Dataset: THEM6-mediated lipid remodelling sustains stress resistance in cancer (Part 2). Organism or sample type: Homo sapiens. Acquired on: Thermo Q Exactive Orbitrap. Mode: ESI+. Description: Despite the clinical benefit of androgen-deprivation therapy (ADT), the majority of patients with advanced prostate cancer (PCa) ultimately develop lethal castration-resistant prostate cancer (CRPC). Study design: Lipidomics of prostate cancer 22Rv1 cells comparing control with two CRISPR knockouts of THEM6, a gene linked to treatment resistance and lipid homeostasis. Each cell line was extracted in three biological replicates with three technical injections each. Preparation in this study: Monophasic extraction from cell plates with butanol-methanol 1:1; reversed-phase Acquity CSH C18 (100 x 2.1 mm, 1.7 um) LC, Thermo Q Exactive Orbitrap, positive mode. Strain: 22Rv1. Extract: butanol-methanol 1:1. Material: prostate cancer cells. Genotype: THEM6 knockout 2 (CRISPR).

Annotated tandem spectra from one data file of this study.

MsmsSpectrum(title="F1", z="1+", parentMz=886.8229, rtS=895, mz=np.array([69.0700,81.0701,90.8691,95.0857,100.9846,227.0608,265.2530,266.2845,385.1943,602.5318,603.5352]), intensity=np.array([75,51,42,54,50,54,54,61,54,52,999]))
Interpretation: C57H108NO5+; most likely C57H104O5 as [M+NH4]+. No structure assigned. Class: Glycerolipids. Confidence 0.97.
Fragment ions: 69.0700 C5H9+; 81.0701 C6H9+; 95.0857 C7H11+; 265.2530 C18H33O+; 266.2845 C18H36N+; 603.5352 C39H71O4+

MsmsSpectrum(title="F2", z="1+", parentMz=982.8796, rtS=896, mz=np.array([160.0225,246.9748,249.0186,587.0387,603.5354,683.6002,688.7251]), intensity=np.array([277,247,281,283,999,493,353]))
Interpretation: Level 3: TG 60:5 | C63H112O6 | [M+NH4]+.
Fragment ions: 603.5354 C39H71O4+; 683.6002 C45H79O4+

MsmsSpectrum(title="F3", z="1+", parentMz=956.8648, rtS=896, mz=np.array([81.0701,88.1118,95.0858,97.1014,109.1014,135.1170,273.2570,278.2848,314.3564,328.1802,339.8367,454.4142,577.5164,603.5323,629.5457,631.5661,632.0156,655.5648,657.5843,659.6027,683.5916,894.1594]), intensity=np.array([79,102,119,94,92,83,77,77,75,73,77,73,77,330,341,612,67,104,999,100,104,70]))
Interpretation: Composition C61H114NO6+; not identified further. Class: Glycerolipids. Confidence 0.99.
Fragment ions: 81.0701 C6H9+; 95.0858 C7H11+; 97.1014 C7H13+; 109.1014 C8H13+; 135.1170 C10H15+; 273.2570 C20H33+; 278.2848 C19H36N+; 631.5661 C41H75O4+; 655.5648 C43H75O4+; 657.5843 C43H77O4+

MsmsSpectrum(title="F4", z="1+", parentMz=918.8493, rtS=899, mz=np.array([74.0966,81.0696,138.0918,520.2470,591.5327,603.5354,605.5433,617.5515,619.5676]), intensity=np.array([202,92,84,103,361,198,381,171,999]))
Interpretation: Composition C58H112NO6+; not identified further. Class: Glycerolipids. Confidence 1.00.
Fragment ions: 81.0696 C6H9+; 591.5327 C38H71O4+; 603.5354 C39H71O4+; 617.5515 C40H73O4+; 619.5676 C40H75O4+

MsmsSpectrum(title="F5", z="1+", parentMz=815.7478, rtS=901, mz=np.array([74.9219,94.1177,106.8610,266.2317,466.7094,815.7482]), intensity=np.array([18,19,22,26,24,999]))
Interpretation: Unassigned.

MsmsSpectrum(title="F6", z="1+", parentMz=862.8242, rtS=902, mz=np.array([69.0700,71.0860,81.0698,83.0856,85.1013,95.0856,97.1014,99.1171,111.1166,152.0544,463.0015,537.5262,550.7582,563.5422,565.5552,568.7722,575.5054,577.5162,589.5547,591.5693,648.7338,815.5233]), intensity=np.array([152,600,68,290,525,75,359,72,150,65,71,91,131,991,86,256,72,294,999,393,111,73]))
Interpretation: C55H108NO5+; most likely C55H104O5 as [M+NH4]+. No structure assigned. Class: Glycerolipids. Confidence 0.97.
Fragment ions: 69.0700 C5H9+; 71.0860 C5H11+; 81.0698 C6H9+; 83.0856 C6H11+; 85.1013 C6H13+; 95.0856 C7H11+; 97.1014 C7H13+; 99.1171 C7H15+; 111.1166 C8H15+; 537.5262 C35H69O3+; 563.5422 C37H71O3+; 565.5552 C37H73O3+; 589.5547 C39H73O3+; 591.5693 C39H75O3+

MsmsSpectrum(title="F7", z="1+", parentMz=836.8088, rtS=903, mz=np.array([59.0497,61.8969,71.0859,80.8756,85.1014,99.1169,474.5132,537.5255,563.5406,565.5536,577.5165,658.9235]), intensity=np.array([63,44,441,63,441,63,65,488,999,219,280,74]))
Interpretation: C53H106NO5+; most likely C53H102O5 as [M+NH4]+. No structure assigned. Class: Glycerolipids. Confidence 0.95.
Fragment ions: 59.0497 C3H7O+; 71.0859 C5H11+; 85.1014 C6H13+; 99.1169 C7H15+; 537.5255 C35H69O3+; 563.5406 C37H71O3+; 565.5536 C37H73O3+

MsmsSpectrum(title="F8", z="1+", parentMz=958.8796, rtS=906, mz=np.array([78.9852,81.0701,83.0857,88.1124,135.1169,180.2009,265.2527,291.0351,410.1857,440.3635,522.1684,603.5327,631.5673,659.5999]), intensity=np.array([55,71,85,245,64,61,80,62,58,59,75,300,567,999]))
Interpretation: Composition C61H116NO6+; not identified further. Class: Glycerolipids. Confidence 1.00.
Fragment ions: 81.0701 C6H9+; 83.0857 C6H11+; 135.1169 C10H15+; 265.2527 C18H33O+; 603.5327 C39H71O4+; 631.5673 C41H75O4+; 659.5999 C43H79O4+

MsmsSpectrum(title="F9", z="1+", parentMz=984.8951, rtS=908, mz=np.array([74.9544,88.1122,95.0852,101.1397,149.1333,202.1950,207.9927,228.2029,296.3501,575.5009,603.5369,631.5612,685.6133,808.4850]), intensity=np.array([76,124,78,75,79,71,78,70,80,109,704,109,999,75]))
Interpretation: Composition C63H118NO6+; not identified further. Class: Glycerolipids. Confidence 1.00.
Fragment ions: 95.0852 C7H11+; 149.1333 C11H17+; 603.5369 C39H71O4+; 685.6133 C45H81O4+

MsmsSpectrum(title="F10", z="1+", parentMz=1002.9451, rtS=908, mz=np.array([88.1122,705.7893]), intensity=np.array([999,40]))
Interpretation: Composition C64H124NO6+; not identified further. Confidence 0.94.

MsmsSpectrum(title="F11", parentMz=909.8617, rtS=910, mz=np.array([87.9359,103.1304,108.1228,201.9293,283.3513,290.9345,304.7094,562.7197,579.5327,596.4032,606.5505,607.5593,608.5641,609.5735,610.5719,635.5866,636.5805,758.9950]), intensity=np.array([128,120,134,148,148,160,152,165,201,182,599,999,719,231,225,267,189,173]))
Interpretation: No annotation.

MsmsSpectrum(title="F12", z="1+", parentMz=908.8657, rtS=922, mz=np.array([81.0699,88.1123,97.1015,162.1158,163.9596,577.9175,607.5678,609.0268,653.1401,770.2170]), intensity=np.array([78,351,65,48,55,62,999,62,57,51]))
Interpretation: Composition C57H114NO6+; not identified further. Class: Glycerolipids. Confidence 1.00.
Fragment ions: 81.0699 C6H9+; 97.1015 C7H13+; 607.5678 C39H75O4+

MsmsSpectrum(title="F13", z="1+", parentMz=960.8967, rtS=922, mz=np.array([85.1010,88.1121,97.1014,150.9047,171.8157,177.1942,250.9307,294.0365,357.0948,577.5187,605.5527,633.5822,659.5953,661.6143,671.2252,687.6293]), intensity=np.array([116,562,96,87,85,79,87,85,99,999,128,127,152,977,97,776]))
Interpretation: Composition C61H118NO6+; not identified further. Class: Glycerolipids. Confidence 1.00.
Fragment ions: 85.1010 C6H13+; 97.1014 C7H13+; 577.5187 C37H69O4+; 605.5527 C39H73O4+; 633.5822 C41H77O4+; 659.5953 C43H79O4+; 661.6143 C43H81O4+; 687.6293 C45H83O4+

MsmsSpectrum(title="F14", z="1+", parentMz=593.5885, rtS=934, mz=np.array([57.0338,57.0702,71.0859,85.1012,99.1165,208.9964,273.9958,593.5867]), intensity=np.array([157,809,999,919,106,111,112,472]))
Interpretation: Level 4: C39H77O3+.
Fragment ions: 57.0338 C3H5O+; 57.0702 C4H9+; 71.0859 C5H11+; 85.1012 C6H13+; 99.1165 C7H15+; 593.5867 C39H77O3+ (precursor)

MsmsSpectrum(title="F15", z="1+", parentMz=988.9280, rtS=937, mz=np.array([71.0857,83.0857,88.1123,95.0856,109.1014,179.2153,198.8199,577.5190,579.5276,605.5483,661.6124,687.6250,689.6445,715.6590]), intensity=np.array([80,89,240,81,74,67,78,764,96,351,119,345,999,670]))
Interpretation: Composition C63H122NO6+; not identified further. Class: Glycerolipids. Confidence 1.00.
Fragment ions: 71.0857 C5H11+; 83.0857 C6H11+; 95.0856 C7H11+; 109.1014 C8H13+; 577.5190 C37H69O4+; 605.5483 C39H73O4+; 661.6124 C43H81O4+; 689.6445 C45H85O4+; 715.6590 C47H87O4+

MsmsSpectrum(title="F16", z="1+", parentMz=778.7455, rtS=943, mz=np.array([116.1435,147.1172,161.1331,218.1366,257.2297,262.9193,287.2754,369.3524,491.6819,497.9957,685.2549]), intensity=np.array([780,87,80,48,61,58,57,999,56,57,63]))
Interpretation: Composition C53H96NO2+; not identified further. Class: Steroids and steroid derivatives. Confidence 0.99.
Fragment ions: 147.1172 C11H15+; 161.1331 C12H17+; 369.3524 C27H45+

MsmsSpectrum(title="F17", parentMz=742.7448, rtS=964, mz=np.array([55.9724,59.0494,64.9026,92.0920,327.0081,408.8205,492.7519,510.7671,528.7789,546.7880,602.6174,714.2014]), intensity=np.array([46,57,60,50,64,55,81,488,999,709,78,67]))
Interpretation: No annotation.

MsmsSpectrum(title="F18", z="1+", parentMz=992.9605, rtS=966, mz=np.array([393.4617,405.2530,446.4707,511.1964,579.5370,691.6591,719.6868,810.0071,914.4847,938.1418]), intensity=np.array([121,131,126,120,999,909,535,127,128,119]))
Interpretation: [M+NH4]+ of TG 60:0, C63H122O6 (rule-based lipid annotation). Sum composition; the individual chains are not resolved.
Fragment ions: 446.4707 C31H60N+; 579.5370 C37H71O4+; 691.6591 C45H87O4+
